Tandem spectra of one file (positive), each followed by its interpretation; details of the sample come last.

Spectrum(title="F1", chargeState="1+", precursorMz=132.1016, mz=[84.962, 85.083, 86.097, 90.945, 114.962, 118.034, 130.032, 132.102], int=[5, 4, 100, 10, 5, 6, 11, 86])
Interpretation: C6H14NO2+; most likely C6H13NO2 as [M+H]+. No structure assigned. Class: Carboxylic acids and derivatives. Estimated probability 0.98. Observed at 0.5 min.
Ranked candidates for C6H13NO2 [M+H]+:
  0.20 Isoleucine, CCC(C)C(N)C(=O)O
  0.05 Leucine, CC(C)CC(N)C(=O)O
  0.75 other
Peaks:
  m/z 86.097 C5H12N+ (loss of CH2O2)
  m/z 132.102 C6H14NO2+ precursor

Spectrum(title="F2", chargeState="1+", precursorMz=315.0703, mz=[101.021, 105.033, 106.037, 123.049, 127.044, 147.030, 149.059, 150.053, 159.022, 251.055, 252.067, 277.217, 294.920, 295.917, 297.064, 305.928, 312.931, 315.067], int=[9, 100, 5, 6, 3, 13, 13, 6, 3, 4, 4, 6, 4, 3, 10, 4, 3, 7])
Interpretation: Ion formula C13H15O9+; adduct and structure open. Another ion of the same compound would help confirm this. Estimated probability 0.96. Observed at 1.2 min.
Peaks:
  m/z 105.033 C7H5O+
  m/z 147.030 C5H7O5+ (loss of C8H8O4)
  m/z 149.059 C9H9O2+ (loss of C4H6O7)
  m/z 315.067 C13H15O9+ precursor

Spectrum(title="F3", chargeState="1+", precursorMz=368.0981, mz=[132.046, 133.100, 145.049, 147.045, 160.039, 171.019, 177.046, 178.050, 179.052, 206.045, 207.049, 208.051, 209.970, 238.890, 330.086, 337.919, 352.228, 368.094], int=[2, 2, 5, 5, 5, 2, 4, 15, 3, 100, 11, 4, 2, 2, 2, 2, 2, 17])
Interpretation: C16H18NO9+; most likely C16H17NO9 as [M+H]+. No structure assigned. Estimated probability 0.94. Observed at 1.3 min.
Ranked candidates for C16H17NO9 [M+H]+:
  0.15 Xanthurenate-8-O-glucoside, O=C(O)c1cc(O)c2cccc(OC3OC(CO)C(O)C(O)C3O)c2n1
  0.85 other
Peaks:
  m/z 145.049 C6H9O4+
  m/z 147.045 C9H7O2+
  m/z 160.039 C9H6NO2+
  m/z 178.050 C9H8NO3+ (loss of C7H10O6)
  m/z 206.045 C10H8NO4+ (loss of C6H10O5)
  m/z 368.094 C16H18NO9+ precursor

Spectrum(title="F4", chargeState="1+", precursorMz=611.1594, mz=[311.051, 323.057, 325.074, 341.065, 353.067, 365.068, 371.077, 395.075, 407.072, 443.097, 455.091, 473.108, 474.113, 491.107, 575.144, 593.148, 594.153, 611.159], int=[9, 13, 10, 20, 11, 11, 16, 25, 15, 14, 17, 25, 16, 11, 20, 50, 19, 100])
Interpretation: Ion formula C27H31O16+; adduct and structure open. Estimated probability 1.00. Observed at 1.7 min.
Peaks:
  m/z 323.057 C18H11O6+
  m/z 325.074 C11H17O11+
  m/z 341.065 C18H13O7+
  m/z 353.067 C19H13O7+
  m/z 365.068 C13H17O12+
  m/z 371.077 C19H15O8+
  m/z 443.097 C22H19O10+ (loss of C5H12O6)
  m/z 473.108 C23H21O11+ (loss of C4H10O5)
  m/z 491.107 C19H23O15+ (loss of C8H8O)
  m/z 593.148 C27H29O15+ (loss of H2O)
  m/z 611.159 C27H31O16+ precursor

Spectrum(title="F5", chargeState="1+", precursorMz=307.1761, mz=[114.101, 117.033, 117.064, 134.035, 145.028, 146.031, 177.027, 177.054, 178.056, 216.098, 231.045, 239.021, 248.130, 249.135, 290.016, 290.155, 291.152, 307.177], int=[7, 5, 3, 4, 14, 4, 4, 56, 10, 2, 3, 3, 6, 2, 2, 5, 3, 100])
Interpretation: C15H23N4O3+; most likely C15H22N4O3 as [M+H]+. No structure assigned. Class: Cinnamic acids and derivatives. Estimated probability 0.95. Observed at 1.8 min.
Ranked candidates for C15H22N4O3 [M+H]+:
  0.43 Feruloyl agmatine, COc1cc(C=CC(=O)NCCCCNC(=N)N)ccc1O
  0.57 other
Peaks:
  m/z 114.101 C5H12N3+ (loss of C10H11NO3)
  m/z 117.033 C8H5O+ (loss of C7H18N4O2)
  m/z 134.035 C6H4N3O+ (loss of C9H19NO2)
  m/z 145.028 C9H5O2+ (loss of C6H18N4O)
  m/z 177.054 C10H9O3+ (loss of C5H14N4)
  m/z 248.130 C14H18NO3+ (loss of CH5N3)
  m/z 307.177 C15H23N4O3+ precursor

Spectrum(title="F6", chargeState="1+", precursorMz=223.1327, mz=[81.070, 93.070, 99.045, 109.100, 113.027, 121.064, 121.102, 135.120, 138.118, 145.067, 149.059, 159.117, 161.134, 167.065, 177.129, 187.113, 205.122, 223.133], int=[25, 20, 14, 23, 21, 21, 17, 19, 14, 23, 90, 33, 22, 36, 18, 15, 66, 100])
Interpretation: Ion formula C13H19O3+; adduct and structure open. Estimated probability 0.98. Observed at 1.9 min.
Peaks:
  m/z 81.070 C6H9+ (loss of C7H10O3)
  m/z 93.070 C7H9+ (loss of C6H10O3)
  m/z 99.045 C5H7O2+ (loss of C8H12O)
  m/z 109.100 C8H13+ (loss of C5H6O3)
  m/z 121.064 C8H9O+ (loss of C5H10O2)
  m/z 121.102 C9H13+ (loss of C4H6O3)
  m/z 149.059 C9H9O2+ (loss of C4H10O)
  m/z 159.117 C12H15+ (loss of CH2O2 + H2O)
  m/z 187.113 C13H15O+ (loss of 2 H2O)
  m/z 205.122 C13H17O2+ (loss of H2O)
  m/z 223.133 C13H19O3+ precursor

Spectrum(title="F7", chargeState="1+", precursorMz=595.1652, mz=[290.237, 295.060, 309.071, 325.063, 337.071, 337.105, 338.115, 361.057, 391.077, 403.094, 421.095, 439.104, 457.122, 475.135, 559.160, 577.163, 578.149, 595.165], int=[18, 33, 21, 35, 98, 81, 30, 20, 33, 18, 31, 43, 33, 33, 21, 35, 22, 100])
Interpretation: Ion formula C27H31O15+; adduct and structure open. Estimated probability 0.97. Observed at 1.9 min.
Ranked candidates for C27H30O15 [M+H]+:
  0.10 Vicenin 2, O=c1cc(-c2ccc(O)cc2)oc2c(C3OC(CO)C(O)C(O)C3O)c(O)c(C3OC(CO)C(O)C(O)C3O)c(O)c12
  0.90 other
Peaks:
  m/z 295.060 C17H11O5+
  m/z 337.071 C19H13O6+
  m/z 337.105 C20H17O5+
  m/z 361.057 C17H13O9+
  m/z 421.095 C16H21O13+ (loss of C11H10O2)
  m/z 439.104 C16H23O14+ (loss of C11H8O)
  m/z 457.122 C16H25O15+ (loss of C11H6)
  m/z 595.165 C27H31O15+ precursor

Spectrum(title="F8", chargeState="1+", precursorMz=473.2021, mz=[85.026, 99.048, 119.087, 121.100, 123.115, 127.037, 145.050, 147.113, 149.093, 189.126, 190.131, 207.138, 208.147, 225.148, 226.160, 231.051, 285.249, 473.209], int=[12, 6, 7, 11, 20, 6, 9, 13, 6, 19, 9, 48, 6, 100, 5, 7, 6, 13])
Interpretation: C22H33O11+; most likely C22H32O11 as [M+H]+. No structure assigned. Estimated probability 0.91. Observed at 2.2 min.
Peaks:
  m/z 121.100 C9H13+
  m/z 145.050 C6H9O4+
  m/z 189.126 C13H17O+
  m/z 207.138 C13H19O2+
  m/z 225.148 C13H21O3+
  m/z 231.051 C9H11O7+

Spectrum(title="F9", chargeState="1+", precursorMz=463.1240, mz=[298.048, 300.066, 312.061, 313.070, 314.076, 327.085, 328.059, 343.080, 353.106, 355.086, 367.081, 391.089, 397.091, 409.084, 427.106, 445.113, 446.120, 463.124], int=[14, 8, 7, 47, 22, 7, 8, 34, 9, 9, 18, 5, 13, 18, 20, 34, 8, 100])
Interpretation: Ion formula C22H23O11+; adduct and structure open. Class: Flavonoids. Estimated probability 1.00. Observed at 2.6 min.
Peaks:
  m/z 313.070 C17H13O6+ (loss of C5H10O5)
  m/z 327.085 C18H15O6+ (loss of C4H8O5)
  m/z 343.080 C18H15O7+ (loss of C4H8O4)
  m/z 367.081 C20H15O7+ (loss of C2H8O4)
  m/z 397.091 C21H17O8+ (loss of CH6O3)
  m/z 427.106 C22H19O9+ (loss of 2 H2O)
  m/z 445.113 C22H21O10+ (loss of H2O)
  m/z 463.124 C22H23O11+ precursor

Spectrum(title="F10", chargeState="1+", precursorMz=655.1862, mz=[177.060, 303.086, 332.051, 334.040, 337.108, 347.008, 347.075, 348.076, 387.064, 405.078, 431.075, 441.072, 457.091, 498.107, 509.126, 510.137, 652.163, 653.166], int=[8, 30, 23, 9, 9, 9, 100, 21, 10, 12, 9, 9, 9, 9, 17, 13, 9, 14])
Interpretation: Ion formula C29H35O17+; adduct and structure open. Estimated probability 0.98. Observed at 2.8 min.
Peaks:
  m/z 303.086 C16H15O6+
  m/z 337.108 C20H17O5+
  m/z 347.008 C8H11O15+
  m/z 347.075 C17H15O8+
  m/z 387.064 C8H19O17+
  m/z 405.078 C19H17O10+
  m/z 509.126 C23H25O13+ (loss of C6H10O4)

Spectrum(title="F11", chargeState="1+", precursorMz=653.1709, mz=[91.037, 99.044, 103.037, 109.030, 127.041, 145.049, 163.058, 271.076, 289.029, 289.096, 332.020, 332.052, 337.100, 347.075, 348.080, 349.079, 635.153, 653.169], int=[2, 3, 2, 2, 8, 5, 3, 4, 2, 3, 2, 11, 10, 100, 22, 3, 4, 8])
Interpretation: Ion formula C29H33O17+; adduct and structure open. Estimated probability 1.00. Observed at 3.0 min.
Peaks:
  m/z 145.049 C6H9O4+
  m/z 347.075 C17H15O8+
  m/z 653.169 C29H33O17+ precursor

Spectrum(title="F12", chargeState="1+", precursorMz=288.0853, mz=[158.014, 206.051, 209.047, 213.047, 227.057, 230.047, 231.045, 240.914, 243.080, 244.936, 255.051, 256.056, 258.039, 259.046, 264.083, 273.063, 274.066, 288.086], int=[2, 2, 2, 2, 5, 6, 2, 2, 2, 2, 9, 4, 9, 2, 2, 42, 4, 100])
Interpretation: C15H14NO5+; most likely C15H13NO5 as [M+H]+. No structure assigned. Estimated probability 0.94. Observed at 4.0 min.
Ranked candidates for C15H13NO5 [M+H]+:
  0.24 Citrusinine II, COc1c(O)cc(O)c2c(=O)c3cccc(O)c3n(C)c12
  0.05 COc1c(O)cc(OC)c2c(=O)c3cccc(O)c3[nH]c12 (in silico)
  0.71 other
Peaks:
  m/z 258.039 C13H8NO5+ (loss of C2H6)
  m/z 288.086 C15H14NO5+ precursor

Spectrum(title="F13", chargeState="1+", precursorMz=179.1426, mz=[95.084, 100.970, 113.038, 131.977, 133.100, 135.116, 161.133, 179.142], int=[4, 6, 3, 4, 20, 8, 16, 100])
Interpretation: Ion formula C12H19O+; adduct and structure open. Estimated probability 0.96. Observed at 4.4 min.
Peaks:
  m/z 95.084 C7H11+ (loss of C5H8O)
  m/z 133.100 C10H13+ (loss of C2H6O)
  m/z 135.116 C10H15+ (loss of C2H4O)
  m/z 161.133 C12H17+ (loss of H2O)
  m/z 179.142 C12H19O+ precursor

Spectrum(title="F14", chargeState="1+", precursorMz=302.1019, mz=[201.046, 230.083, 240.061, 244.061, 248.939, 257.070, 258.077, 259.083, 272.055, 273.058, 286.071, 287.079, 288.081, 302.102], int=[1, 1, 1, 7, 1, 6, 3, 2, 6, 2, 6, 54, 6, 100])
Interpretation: C16H16NO5+; most likely C16H15NO5 as [M+H]+. No structure assigned. Estimated probability 0.99. Observed at 4.9 min.
Ranked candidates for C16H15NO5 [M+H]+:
  0.32 Citpressine I, COc1cc(O)c2c(=O)c3ccc(O)c(OC)c3n(C)c2c1
  0.09 grandisine I, COc1cc(O)c2c(=O)c3ccc(OC)c(O)c3n(C)c2c1
  0.59 other
Peaks:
  m/z 244.061 C13H10NO4+ (loss of C3H6O)
  m/z 258.077 C14H12NO4+ (loss of C2H4O)
  m/z 272.055 C14H10NO5+ (loss of C2H6)
  m/z 286.071 C15H12NO5+ (loss of CH4)
  m/z 302.102 C16H16NO5+ precursor

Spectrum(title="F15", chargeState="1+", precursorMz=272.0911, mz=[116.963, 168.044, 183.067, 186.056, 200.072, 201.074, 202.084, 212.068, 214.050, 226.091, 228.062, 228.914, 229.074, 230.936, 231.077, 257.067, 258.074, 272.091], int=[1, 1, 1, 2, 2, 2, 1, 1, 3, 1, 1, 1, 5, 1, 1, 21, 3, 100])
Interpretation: C15H14NO4+; most likely C15H13NO4 as [M+H]+. No structure assigned. Estimated probability 0.95. Observed at 5.0 min.
Ranked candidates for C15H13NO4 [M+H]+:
  0.10 6,8-dimethoxy-3-methyl-9H-carbazole-1,4-dione, COc1cc(OC)c2[nH]c3c(c2c1)C(=O)C(C)=CC3=O
  0.07 5,7-dimethoxy-3-methyl-9H-carbazole-1,4-dione, COc1cc(OC)c2c3c([nH]c2c1)C(=O)C=C(C)C3=O
  0.04 3,6-dimethoxy-2-methyl-9H-carbazole-1,4-dione, COC1=C(C)C(=O)c2[nH]c3ccc(OC)cc3c2C1=O
  0.03 8-hydroxy-3,7-dimethoxy-4-methylindeno[1,2-b]pyridin-5-one, COc1cc2c(cc1O)-c1ncc(OC)c(C)c1C2=O
  0.76 other
Peaks:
  m/z 168.044 C11H6NO+ (loss of C4H8O3)
  m/z 186.056 C11H8NO2+ (loss of C4H6O2)
  m/z 214.050 C12H8NO3+ (loss of C3H6O)
  m/z 258.074 C14H12NO4+ (loss of CH2)
  m/z 272.091 C15H14NO4+ precursor

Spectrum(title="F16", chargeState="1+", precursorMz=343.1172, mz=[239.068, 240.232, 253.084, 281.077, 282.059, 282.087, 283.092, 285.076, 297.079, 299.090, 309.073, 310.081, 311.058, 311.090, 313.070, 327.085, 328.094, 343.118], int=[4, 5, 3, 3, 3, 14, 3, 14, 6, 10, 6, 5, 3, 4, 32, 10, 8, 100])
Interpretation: [M+H]+, C19H18O6, COc1ccc(-c2cc(=O)c3c(OC)c(OC)c(OC)cc3o2)cc1, Scutellarein tetramethyl ether [level 2]. Belongs to Phenylpropanoids and polyketides > Flavonoids. Observed at 5.3 min.
Peaks:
  m/z 239.068 C15H11O3+ (loss of C4H8O3)
  m/z 253.084 C16H13O3+ (loss of C3H6O3)
  m/z 285.076 C16H13O5+ (loss of C3H6O)
  m/z 299.090 C17H15O5+ (loss of C2H4O)
  m/z 309.073 C18H13O5+ (loss of CH6O)
  m/z 311.090 C18H15O5+ (loss of CH4O)
  m/z 313.070 C17H13O6+ (loss of C2H6)
  m/z 327.085 C18H15O6+ (loss of CH4)
  m/z 343.118 C19H19O6+ precursor

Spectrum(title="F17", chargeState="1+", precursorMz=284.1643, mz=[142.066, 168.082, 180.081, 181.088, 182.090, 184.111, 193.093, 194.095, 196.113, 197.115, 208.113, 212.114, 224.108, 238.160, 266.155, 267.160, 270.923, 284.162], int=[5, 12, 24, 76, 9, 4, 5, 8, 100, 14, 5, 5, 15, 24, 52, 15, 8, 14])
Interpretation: C18H22NO2+; most likely C18H21NO2 as [M+H]+. No structure assigned. Estimated probability 0.88. Observed at 5.8 min.
Peaks:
  m/z 142.066 C10H8N+ (loss of C8H14O2)
  m/z 168.082 C12H10N+ (loss of C6H12O2)
  m/z 180.081 C13H10N+ (loss of C5H12O2)
  m/z 184.111 C13H14N+ (loss of C5H8O2)
  m/z 194.095 C14H12N+ (loss of C4H10O2)
  m/z 196.113 C14H14N+ (loss of C4H8O2)
  m/z 208.113 C15H14N+ (loss of C3H8O2)
  m/z 224.108 C15H14NO+ (loss of C3H8O)
  m/z 238.160 C17H20N+ (loss of CH2O2)
  m/z 266.155 C18H20NO+ (loss of H2O)
  m/z 284.162 C18H22NO2+ precursor

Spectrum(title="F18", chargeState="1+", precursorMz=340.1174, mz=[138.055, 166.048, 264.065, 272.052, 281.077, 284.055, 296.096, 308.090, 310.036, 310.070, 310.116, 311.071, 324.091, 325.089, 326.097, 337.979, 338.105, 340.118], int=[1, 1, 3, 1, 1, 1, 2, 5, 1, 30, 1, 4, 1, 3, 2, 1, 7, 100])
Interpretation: C19H18NO5+; most likely C19H17NO5 as [M+H]+. No structure assigned. Class: Quinolines and derivatives. Estimated probability 0.94. Observed at 5.9 min.
Ranked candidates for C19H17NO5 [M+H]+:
  0.20 COc1c(O)ccc2c(=O)c3c(O)cc4c(c3[nH]c12)C=CC(C)(C)O4
  0.05 Citracridone III, Cn1c2c(O)c(O)ccc2c(=O)c2c(O)cc3c(c21)C=CC(C)(C)O3
  0.75 other
Peaks:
  m/z 138.055 C7H8NO2+
  m/z 264.065 C16H10NO3+ (loss of C3H8O2)
  m/z 284.055 C15H10NO5+ (loss of C4H8)
  m/z 308.090 C18H14NO4+ (loss of CH4O)
  m/z 310.070 C17H12NO5+ (loss of C2H6)
  m/z 340.118 C19H18NO5+ precursor

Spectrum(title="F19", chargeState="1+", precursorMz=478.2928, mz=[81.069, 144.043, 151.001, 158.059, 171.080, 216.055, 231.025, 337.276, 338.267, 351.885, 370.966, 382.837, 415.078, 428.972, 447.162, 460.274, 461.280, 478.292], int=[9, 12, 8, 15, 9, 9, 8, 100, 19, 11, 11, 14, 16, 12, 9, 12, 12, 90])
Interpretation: LPE 18:2, C23H44NO7P, [M+H]+; lysophosphatidylethanolamine by its class-specific fragments. Observed at 6.9 min.
Peaks:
  m/z 81.069 C6H9+
  m/z 171.080 C12H11O+
  m/z 337.276 C21H37O3+ (loss of C2H8NO4P)
  m/z 338.267 C20H36NO3+ (loss of C3H9O4P)
  m/z 478.292 C23H45NO7P+ precursor

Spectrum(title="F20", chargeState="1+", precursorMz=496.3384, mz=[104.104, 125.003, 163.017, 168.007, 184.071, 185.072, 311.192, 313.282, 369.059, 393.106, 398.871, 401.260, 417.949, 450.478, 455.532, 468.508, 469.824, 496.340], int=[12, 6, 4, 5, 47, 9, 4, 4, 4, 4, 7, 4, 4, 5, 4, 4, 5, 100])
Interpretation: Ion formula C24H51NO7P+; adduct and structure open. Estimated probability 0.98. Observed at 7.3 min.
Peaks:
  m/z 184.071 C5H15NO4P+
  m/z 496.340 C24H51NO7P+ precursor

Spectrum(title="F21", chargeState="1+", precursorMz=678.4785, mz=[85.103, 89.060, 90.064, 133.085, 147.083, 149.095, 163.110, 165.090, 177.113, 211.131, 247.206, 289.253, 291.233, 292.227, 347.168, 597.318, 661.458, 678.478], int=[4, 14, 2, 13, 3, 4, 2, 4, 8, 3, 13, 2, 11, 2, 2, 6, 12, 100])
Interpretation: C35H68NO11+; most likely C35H64O11 as [M+NH4]+. No structure assigned. Estimated probability 0.98. Observed at 8.1 min.
Ranked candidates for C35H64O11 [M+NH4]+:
  0.42 CCCCCCCCCc1ccc(OCCOCCOCCOCCOCCOCCOCCOCCOCCOCCO)cc1
  0.14 CCCCCCCCCc1ccccc1OCCOCCOCCOCCOCCOCCOCCOCCOCCOCCO
  0.05 CC(C)CCCCCCc1ccc(OCCOCCOCCOCCOCCOCCOCCOCCOCCOCCO)cc1
  0.04 CC(C)CC(C)CC(C)c1ccc(OCCOCCOCCOCCOCCOCCOCCOCCOCCOCCO)cc1
  0.04 CC(C)C(C)CC(C)(C)c1ccc(OCCOCCOCCOCCOCCOCCOCCOCCOCCOCCO)cc1
  0.31 other
Peaks:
  m/z 89.060 C4H9O2+
  m/z 133.085 C6H13O3+
  m/z 149.095 C10H13O+
  m/z 163.110 C11H15O+
  m/z 165.090 C10H13O2+
  m/z 177.113 C8H17O4+
  m/z 247.206 C17H27O+
  m/z 289.253 C20H33O+
  m/z 291.233 C19H31O2+
  m/z 292.227 C18H30NO2+
  m/z 347.168 C16H27O8+
  m/z 678.478 C35H68NO11+ precursor

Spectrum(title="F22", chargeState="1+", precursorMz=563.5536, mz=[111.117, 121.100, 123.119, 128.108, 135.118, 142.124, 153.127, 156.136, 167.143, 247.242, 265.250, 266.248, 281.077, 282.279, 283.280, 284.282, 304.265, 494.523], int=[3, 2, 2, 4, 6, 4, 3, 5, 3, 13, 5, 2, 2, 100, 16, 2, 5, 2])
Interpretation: Ion formula C36H71N2O2+; adduct and structure open. Estimated probability 1.00. Observed at 9.4 min.
Peaks:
  m/z 135.118 C10H15+
  m/z 247.242 C18H31+
  m/z 282.279 C18H36NO+
  m/z 304.265 C20H34NO+

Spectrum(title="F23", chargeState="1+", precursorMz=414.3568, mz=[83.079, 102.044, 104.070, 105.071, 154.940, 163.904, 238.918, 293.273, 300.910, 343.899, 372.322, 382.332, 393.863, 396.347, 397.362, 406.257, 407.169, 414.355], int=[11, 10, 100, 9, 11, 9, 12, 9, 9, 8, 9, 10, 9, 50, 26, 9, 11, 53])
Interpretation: Ion formula C24H48NO4+; adduct and structure open. Estimated probability 0.90. Observed at 9.8 min.
Peaks:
  m/z 104.070 C4H10NO2+
  m/z 382.332 C23H44NO3+ (loss of CH4O)
  m/z 396.347 C24H46NO3+ (loss of H2O)
  m/z 414.355 C24H48NO4+ precursor

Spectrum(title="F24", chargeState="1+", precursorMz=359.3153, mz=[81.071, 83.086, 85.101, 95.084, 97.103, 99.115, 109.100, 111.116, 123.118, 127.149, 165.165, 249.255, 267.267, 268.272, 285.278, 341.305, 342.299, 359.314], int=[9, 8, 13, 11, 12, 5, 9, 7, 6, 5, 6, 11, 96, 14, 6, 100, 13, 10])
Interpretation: Ion formula C21H43O4+; adduct and structure open. Class: Glycerolipids. Estimated probability 1.00. Observed at 10.4 min.
Peaks:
  m/z 81.071 C6H9+
  m/z 83.086 C6H11+
  m/z 85.101 C6H13+
  m/z 109.100 C8H13+
  m/z 111.116 C8H15+
  m/z 123.118 C9H15+
  m/z 127.149 C9H19+
  m/z 165.165 C12H21+ (loss of C9H22O4)
  m/z 249.255 C18H33+ (loss of C3H10O4)
  m/z 267.267 C18H35O+ (loss of C3H8O3)
  m/z 285.278 C18H37O2+ (loss of C3H6O2)
  m/z 341.305 C21H41O3+ (loss of H2O)
  m/z 359.314 C21H43O4+ precursor

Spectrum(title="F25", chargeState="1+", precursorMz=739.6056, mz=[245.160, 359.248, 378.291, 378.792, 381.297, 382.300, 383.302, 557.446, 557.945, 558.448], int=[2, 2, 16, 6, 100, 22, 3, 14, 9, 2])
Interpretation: Ion formula C42H84NaO8+; adduct and structure open. Estimated probability 0.97. Observed at 10.4 min.

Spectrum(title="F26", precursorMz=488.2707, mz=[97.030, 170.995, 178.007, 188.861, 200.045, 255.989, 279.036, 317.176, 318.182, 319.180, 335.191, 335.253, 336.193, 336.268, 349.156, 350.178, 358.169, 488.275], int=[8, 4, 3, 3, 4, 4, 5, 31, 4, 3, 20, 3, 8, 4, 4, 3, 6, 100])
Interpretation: Unassigned. Observed at 11.2 min.

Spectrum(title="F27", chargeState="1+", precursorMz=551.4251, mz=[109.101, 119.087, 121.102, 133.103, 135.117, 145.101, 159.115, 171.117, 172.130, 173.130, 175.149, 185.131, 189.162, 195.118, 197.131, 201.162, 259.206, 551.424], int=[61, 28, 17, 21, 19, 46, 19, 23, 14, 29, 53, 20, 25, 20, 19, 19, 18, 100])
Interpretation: Ion formula C40H55O+; adduct and structure open. Class: Prenol lipids. Estimated probability 1.00. Observed at 11.4 min.
Ranked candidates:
  0.30 Lutein, CC(C=CC=C(C)C=CC1=C(C)CC(O)CC1(C)C)=CC=CC=C(C)C=CC=C(C)C=CC1C(C)=CC(O)CC1(C)C as [M+H-H2O]+
  0.07 CC(C)=CC=CC(C)=CC=CC(C)=CC=CC(C)=CC=CC=C(C)C=CC=C(C)C=CC1=C(C)CCC(O)C1(C)C as [M+H]+
  0.63 other
Peaks:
  m/z 109.101 C8H13+
  m/z 121.102 C9H13+
  m/z 135.117 C10H15+
  m/z 145.101 C11H13+
  m/z 159.115 C12H15+
  m/z 171.117 C13H15+
  m/z 175.149 C13H19+
  m/z 185.131 C14H17+
  m/z 189.162 C14H21+
  m/z 195.118 C15H15+
  m/z 197.131 C15H17+
  m/z 201.162 C15H21+
  m/z 259.206 C18H27O+
  m/z 551.424 C40H55O+ precursor

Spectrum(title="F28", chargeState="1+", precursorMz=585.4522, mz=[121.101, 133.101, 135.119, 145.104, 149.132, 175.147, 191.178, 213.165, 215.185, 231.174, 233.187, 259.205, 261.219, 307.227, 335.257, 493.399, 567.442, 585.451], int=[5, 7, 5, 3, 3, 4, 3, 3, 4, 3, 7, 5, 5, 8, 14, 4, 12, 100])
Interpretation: Best ion formula, uncertain: C37H61O5+. Observed at 11.5 min.
Peaks:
  m/z 121.101 C9H13+
  m/z 133.101 C10H13+
  m/z 149.132 C11H17+
  m/z 175.147 C13H19+
  m/z 191.178 C14H23+
  m/z 213.165 C16H21+
  m/z 231.174 C16H23O+
  m/z 259.205 C18H27O+
  m/z 261.219 C18H29O+
  m/z 307.227 C19H31O3+
  m/z 335.257 C21H35O3+
  m/z 567.442 C37H59O4+ (loss of H2O)
  m/z 585.451 C37H61O5+ precursor

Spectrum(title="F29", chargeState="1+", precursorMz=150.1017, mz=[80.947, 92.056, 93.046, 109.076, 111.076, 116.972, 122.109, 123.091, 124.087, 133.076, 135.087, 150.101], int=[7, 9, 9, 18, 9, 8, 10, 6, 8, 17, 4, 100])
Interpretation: Ion formula C8H12N3+; adduct and structure open. Estimated probability 0.90. Observed at 14.6 min.
Peaks:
  m/z 93.046 C5H5N2+ (loss of C3H7N)
  m/z 109.076 C6H9N2+ (loss of C2H3N)
  m/z 123.091 C7H11N2+ (loss of HCN)
  m/z 124.087 C6H10N3+ (loss of C2H2)
  m/z 133.076 C8H9N2+ (loss of NH3)
  m/z 150.101 C8H12N3+ precursor

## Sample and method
Organism or sample type: Citrus sinensis
MS platform: maXis 4G
Preparation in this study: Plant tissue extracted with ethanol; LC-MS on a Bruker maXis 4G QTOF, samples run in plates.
Sample: hlb disease rating: 4; strain: Parson Brown; material: Leaf; genotype: rootstock: Sour Orange; health: Sick
Study: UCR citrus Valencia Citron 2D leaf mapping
